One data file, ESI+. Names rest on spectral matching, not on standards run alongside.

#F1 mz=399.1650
102.057 49 C4H8NO2+
167.055 39
168.052 23
169.146 29
185.062 38
213.041 44
213.062 33
248.078 28
248.121 80
249.112 21
266.127 999 C16H16N3O+ loss of C4H7NO4
267.131 203
268.130 38
294.056 21
294.080 31
294.123 474 C17H16N3O2+ loss of C3H7NO3
295.134 58
399.167 223 precursor
Identity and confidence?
C20H23N4O5+; most likely C20H22N4O5 as [M+H]+. No structure assigned. Confidence 0.92. It comes off at 4.3 min.
Ranked candidates for C20H22N4O5 [M+H]+: CC(C)C(NC(=O)c1cc2c(cn1)[nH]c1ccccc12)C(=O)NC(CO)C(=O)O (in silico) 22%; not listed 78%

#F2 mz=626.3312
116.064 159
183.149 940 C10H19N2O+
188.048 562
206.058 324
211.143 742 C11H19N2O2+
229.155 336 C11H21N2O3+
244.130 154
273.097 292
273.133 999
301.125 545
326.131 155
326.209 957
327.209 189
398.176 651 C15H24N7O6+
511.266 731
512.269 208
623.031 257
626.331 351 precursor
What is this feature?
C31H44N7O7+; most likely C31H43N7O7 as [M+H]+. No structure assigned. Confidence 0.91. It comes off at 4.4 min.

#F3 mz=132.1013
86.082 129
86.097 289 C5H12N+ loss of CH2O2
87.094 64
114.095 59
132.102 999 precursor
Best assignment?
C6H14NO2+; most likely C6H13NO2 as [M+H]+. No structure assigned. Confidence 0.97. It comes off at 4.7 min.
Ranked candidates for C6H13NO2 [M+H]+: Isoleucine, CCC(C)C(N)C(=O)O 30%; Leucine, CC(C)CC(N)C(=O)O 4%; not listed 66%

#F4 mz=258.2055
86.096 79 C5H12N+ loss of C9H16O3
87.102 45
111.062 50
117.081 33
126.043 49
127.111 210 C8H15O+ loss of C6H13NO2
128.118 57
132.101 999 C6H14NO2+ loss of C8H14O
133.098 33
143.045 35
169.133 32
198.128 34
198.147 50 C11H20NO2+ loss of C3H8O
212.201 280 C13H26NO+ loss of CH2O2
219.114 47
240.198 132 C14H26NO2+ loss of H2O
241.137 31
258.204 555 precursor
Which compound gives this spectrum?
C14H28NO3+; most likely C14H27NO3 as [M+H]+. No structure assigned. Class: Carboxylic acids and derivatives. Confidence 0.91. It comes off at 5.0 min.

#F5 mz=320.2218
95.084 62 C7H11+
99.045 54
120.080 405 C8H10N+
131.040 39
149.074 47
151.142 56
155.138 53
166.041 50
166.086 999 C9H12NO2+ loss of C10H18O
167.092 115
168.093 44
211.008 28
224.068 28
274.222 50
276.208 77
292.900 53
293.357 39
302.200 78
What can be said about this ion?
Formula C19H29NO3, ion [M+H]+. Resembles Phe-C10:0 (CCCCCCCCCC(=O)NC(Cc1ccccc1)C(=O)O) but not peak for peak; possibly an isomer. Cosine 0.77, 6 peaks. It comes off at 5.7 min.

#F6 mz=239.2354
81.069 114 C6H9+ loss of C10H22O
83.083 86 C6H11+ loss of C10H20O
85.102 266 C6H13+ loss of C10H18O
93.069 46 C7H9+ loss of C9H22O
94.070 44
95.085 999 C7H11+ loss of C9H20O
96.088 51
97.100 175 C7H13+ loss of C9H18O
109.100 390 C8H13+ loss of C8H18O
111.112 39
123.117 157 C9H15+ loss of C7H16O
125.132 73 C9H17+ loss of C7H14O
137.134 115 C10H17+ loss of C6H14O
141.161 43
151.148 66 C11H19+ loss of C5H12O
221.225 78 C16H29+ loss of H2O
222.229 67
239.238 398 precursor
What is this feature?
Composition C16H31O+; not identified further. Class: Fatty Acyls. Confidence 1.00. It comes off at 7.6 min.

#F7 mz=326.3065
87.046 23
89.061 38
95.083 28
97.081 24
97.098 35
103.074 57 C5H11O2+
109.103 21
249.262 40
267.268 307 C18H35O+ loss of C2H5NO
268.276 51
285.278 999 C18H37O2+ loss of C2H3N
286.282 179
287.280 24
303.288 101
304.298 31
Which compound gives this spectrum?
Composition C20H40NO2+; not identified further. Confidence 0.95. It comes off at 8.2 min.

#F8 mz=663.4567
251.009 41
251.047 109
307.108 42
327.074 159 C18H16O4P+
328.085 58
383.144 245 C22H24O4P+
384.125 43
439.205 257 C26H32O4P+
440.213 65
495.268 524 C30H40O4P+ loss of C12H24
496.265 106
497.266 41
551.329 291 C34H48O4P+ loss of C8H16
552.320 53
553.351 73
607.386 203
608.391 87
663.452 999 precursor
Identity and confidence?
Tentative: Tris(2,4-di-tert-butylphenyl)phosphate (C42H63O4P, [M+H]+), CC(C)(C)c1ccc(OP(=O)(Oc2ccc(C(C)(C)C)cc2C(C)(C)C)Oc2ccc(C(C)(C)C)cc2C(C)(C)C)c(C(C)(C)C)c1, or a close isomer. (Organic acids and derivatives / Organic phosphoric acids and derivatives). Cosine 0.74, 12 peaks. It comes off at 9.0 min.

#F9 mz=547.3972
113.137 104
165.008 68
185.108 67
190.910 62
193.014 433 C9H5O5+
194.008 60
197.130 50 C15H17+
250.239 83
261.173 90
263.040 54
282.879 94
305.082 75
305.138 999 C17H21O5+
306.145 103
323.114 107
323.148 344 C17H23O6+
435.271 62 C25H39O6+ loss of C8H16
473.372 69
Identity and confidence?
C33H55O6+; most likely C33H54O6 as [M+H]+. No structure assigned. Class: Benzene and substituted derivatives. Confidence 0.91. It comes off at 9.9 min.
Ranked candidates for C33H54O6 [M+H]+: Tris(2-ethylhexyl)trimellitate, CCCCC(CC)COC(=O)c1ccc(C(=O)OCC(CC)CCCC)c(C(=O)OCC(CC)CCCC)c1 22%; trioctyl benzene-1,2,4-tricarboxylate, CCCCCCCCOC(=O)c1ccc(C(=O)OCCCCCCCC)c(C(=O)OCCCCCCCC)c1 14%; tris(2-methylheptyl) benzene-1,2,4-tricarboxylate, CCCCCC(C)COC(=O)c1ccc(C(=O)OCC(C)CCCCC)c(C(=O)OCC(C)CCCCC)c1 14%; CCCCCC(C)COC(=O)c1ccc(C(=O)OCCC(C)CCCC)c(C(=O)OCCCCC(C)CC)c1 4%; not listed 46%

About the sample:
Organism or sample type: Staphylococcus epidermidis
MS platform: maXis
Preparation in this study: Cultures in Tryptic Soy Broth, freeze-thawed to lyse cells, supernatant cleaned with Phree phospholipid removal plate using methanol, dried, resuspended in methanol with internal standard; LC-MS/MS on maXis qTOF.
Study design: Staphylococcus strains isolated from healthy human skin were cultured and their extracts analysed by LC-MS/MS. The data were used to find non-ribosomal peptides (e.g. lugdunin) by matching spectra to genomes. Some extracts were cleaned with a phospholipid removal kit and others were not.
Sample: medium: Tryptic Soy Broth; extract: methanol; setting: healthy human skin isolate; material: bacterial culture supernatant extract
Title: Staphylococcus healthy skin isolates
